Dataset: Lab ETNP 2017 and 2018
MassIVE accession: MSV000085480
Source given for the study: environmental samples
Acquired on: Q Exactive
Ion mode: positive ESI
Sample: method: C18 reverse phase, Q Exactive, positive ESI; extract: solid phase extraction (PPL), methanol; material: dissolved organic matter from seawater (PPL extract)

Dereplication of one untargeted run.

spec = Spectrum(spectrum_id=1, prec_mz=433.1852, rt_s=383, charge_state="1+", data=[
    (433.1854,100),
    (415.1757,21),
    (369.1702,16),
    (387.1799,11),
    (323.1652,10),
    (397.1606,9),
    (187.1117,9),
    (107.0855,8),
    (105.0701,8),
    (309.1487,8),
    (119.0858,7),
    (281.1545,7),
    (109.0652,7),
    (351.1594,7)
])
The ion is C23H29O8+.
Peaks:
- m/z 105.0701 C8H9+
- m/z 107.0855 C8H11+
- m/z 109.0652 C7H9O+
- m/z 119.0858 C9H11+
- m/z 187.1117 C13H15O+
- m/z 281.1545 C19H21O2+
- m/z 309.1487 C20H21O3+
- m/z 323.1652 C21H23O3+
- m/z 351.1594 C22H23O4+ loss of CH6O4
- m/z 369.1702 C22H25O5+ loss of CH2O2 + H2O
- m/z 387.1799 C22H27O6+ loss of CH2O2
- m/z 415.1757 C23H27O7+ loss of H2O
- m/z 433.1854 precursor

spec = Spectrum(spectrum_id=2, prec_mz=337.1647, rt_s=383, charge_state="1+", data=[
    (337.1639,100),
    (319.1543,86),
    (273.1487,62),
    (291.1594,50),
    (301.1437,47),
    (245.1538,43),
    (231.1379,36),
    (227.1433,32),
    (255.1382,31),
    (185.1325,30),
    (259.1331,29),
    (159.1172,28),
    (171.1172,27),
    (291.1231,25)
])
C18H25O6+; most likely C18H24O6 as [M+H]+. No structure assigned.
Peaks:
- m/z 159.1172 C12H15+
- m/z 171.1172 C13H15+
- m/z 185.1325 C14H17+
- m/z 227.1433 C16H19O+
- m/z 231.1379 C15H19O2+
- m/z 245.1538 C16H21O2+ loss of C2H4O4
- m/z 255.1382 C17H19O2+ loss of CH6O4
- m/z 259.1331 C16H19O3+ loss of C2H6O3
- m/z 273.1487 C17H21O3+ loss of CH2O2 + H2O
- m/z 291.1231 C16H19O5+ loss of C2H6O
- m/z 291.1594 C17H23O4+ loss of CH2O2
- m/z 301.1437 C18H21O4+ loss of 2 H2O
- m/z 319.1543 C18H23O5+ loss of H2O
- m/z 337.1639 precursor

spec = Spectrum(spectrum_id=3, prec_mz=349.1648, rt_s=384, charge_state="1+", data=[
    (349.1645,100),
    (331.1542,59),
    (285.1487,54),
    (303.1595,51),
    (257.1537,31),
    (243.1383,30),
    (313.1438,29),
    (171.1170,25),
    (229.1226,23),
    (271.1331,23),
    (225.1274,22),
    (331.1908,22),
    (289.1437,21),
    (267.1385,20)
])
The ion is C19H25O6+.
Peaks:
- m/z 171.1170 C13H15+
- m/z 225.1274 C16H17O+
- m/z 229.1226 C15H17O2+
- m/z 243.1383 C16H19O2+
- m/z 257.1537 C17H21O2+ loss of C2H4O4
- m/z 267.1385 C18H19O2+ loss of CH6O4
- m/z 271.1331 C17H19O3+ loss of C2H6O3
- m/z 285.1487 C18H21O3+ loss of CH2O2 + H2O
- m/z 289.1437 C17H21O4+ loss of C2H4O2
- m/z 303.1595 C18H23O4+ loss of CH2O2
- m/z 313.1438 C19H21O4+ loss of 2 H2O
- m/z 331.1542 C19H23O5+ loss of H2O
- m/z 349.1645 precursor

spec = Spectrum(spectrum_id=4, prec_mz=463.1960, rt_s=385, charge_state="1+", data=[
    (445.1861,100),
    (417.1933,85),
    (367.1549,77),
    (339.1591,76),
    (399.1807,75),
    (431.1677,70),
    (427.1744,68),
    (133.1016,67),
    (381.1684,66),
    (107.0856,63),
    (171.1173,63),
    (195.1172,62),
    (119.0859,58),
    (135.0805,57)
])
The ion is C24H31O9+.
Peaks:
- m/z 107.0856 C8H11+
- m/z 119.0859 C9H11+
- m/z 133.1016 C10H13+
- m/z 135.0805 C9H11O+
- m/z 171.1173 C13H15+
- m/z 195.1172 C15H15+
- m/z 339.1591 C21H23O4+
- m/z 367.1549 C22H23O5+ loss of C2H8O4
- m/z 399.1807 C23H27O6+ loss of CH2O2 + H2O
- m/z 427.1744 C24H27O7+ loss of 2 H2O
- m/z 445.1861 C24H29O8+ loss of H2O

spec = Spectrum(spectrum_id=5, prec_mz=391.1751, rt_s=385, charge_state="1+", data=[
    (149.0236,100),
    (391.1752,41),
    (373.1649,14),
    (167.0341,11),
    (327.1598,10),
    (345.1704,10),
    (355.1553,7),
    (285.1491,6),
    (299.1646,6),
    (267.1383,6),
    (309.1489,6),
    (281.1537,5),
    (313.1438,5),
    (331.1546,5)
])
The ion is C21H27O7+.
Peaks:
- m/z 149.0236 C8H5O3+
- m/z 167.0341 C8H7O4+
- m/z 267.1383 C18H19O2+
- m/z 281.1537 C19H21O2+
- m/z 285.1491 C18H21O3+
- m/z 299.1646 C19H23O3+ loss of C2H4O4
- m/z 309.1489 C20H21O3+ loss of CH6O4
- m/z 313.1438 C19H21O4+ loss of C2H6O3
- m/z 327.1598 C20H23O4+ loss of CH2O2 + H2O
- m/z 331.1546 C19H23O5+ loss of C2H4O2
- m/z 345.1704 C20H25O5+ loss of CH2O2
- m/z 355.1553 C21H23O5+ loss of 2 H2O
- m/z 373.1649 C21H25O6+ loss of H2O
- m/z 391.1752 precursor
